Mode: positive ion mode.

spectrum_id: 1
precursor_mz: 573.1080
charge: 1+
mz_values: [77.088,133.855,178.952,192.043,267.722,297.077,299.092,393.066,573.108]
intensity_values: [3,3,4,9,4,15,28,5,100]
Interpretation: Unknown. Retention 4.6 min.

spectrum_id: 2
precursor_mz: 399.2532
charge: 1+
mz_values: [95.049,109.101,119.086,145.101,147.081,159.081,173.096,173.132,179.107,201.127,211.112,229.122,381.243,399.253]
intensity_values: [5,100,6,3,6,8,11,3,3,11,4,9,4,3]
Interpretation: Ion formula C25H35O4+; adduct and structure open. Retention 4.6 min.
Peak formulas, by exact mass: 95.049 = C6H7O+ | 109.101 = C8H13+ | 119.086 = C9H11+ | 147.081 = C10H11O+ | 159.081 = C11H11O+ | 173.096 = C12H13O+ | 201.127 = C14H17O+ | 229.122 = C15H17O2+ | 381.243 = C25H33O3+ (loss of H2O) | 399.253 = C25H35O4+ precursor

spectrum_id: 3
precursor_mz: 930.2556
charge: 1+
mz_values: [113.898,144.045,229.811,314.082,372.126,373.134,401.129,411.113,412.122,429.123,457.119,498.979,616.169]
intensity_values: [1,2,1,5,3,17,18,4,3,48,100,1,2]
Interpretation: Unassigned. Retention 4.6 min.

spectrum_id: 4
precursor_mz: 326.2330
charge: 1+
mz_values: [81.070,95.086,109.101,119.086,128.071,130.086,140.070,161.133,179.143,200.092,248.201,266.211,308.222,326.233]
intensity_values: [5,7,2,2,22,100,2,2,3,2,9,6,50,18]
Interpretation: Ion formula C18H32NO4+; adduct and structure open. Retention 4.6 min.
Peak formulas, by exact mass: 81.070 = C6H9+ | 95.086 = C7H11+ | 128.071 = C6H10NO2+ | 130.086 = C6H12NO2+ | 248.201 = C16H26NO+ (loss of C2H6O3) | 266.211 = C16H28NO2+ (loss of C2H4O2) | 308.222 = C18H30NO3+ (loss of H2O) | 326.233 = C18H32NO4+ precursor

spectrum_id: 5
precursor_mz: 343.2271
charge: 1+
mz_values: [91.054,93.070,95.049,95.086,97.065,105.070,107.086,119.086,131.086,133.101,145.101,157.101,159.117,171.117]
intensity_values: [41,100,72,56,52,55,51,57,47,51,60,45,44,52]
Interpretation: Ion formula C22H31O3+; adduct and structure open. Retention 4.6 min.
Peak formulas, by exact mass: 91.054 = C7H7+ | 93.070 = C7H9+ | 95.049 = C6H7O+ | 95.086 = C7H11+ | 97.065 = C6H9O+ | 105.070 = C8H9+ | 107.086 = C8H11+ | 119.086 = C9H11+ | 131.086 = C10H11+ | 133.101 = C10H13+ | 145.101 = C11H13+ | 157.101 = C12H13+ | 159.117 = C12H15+ | 171.117 = C13H15+

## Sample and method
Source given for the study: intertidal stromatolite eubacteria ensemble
MS platform: Q Exactive
Study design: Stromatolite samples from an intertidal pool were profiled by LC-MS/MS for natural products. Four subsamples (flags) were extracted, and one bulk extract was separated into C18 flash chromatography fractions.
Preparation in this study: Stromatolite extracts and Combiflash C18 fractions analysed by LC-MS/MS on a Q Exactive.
Sample: setting: intertidal pool
Dataset: South African Stromatolites 03/18 Scoenmakerskop
MassIVE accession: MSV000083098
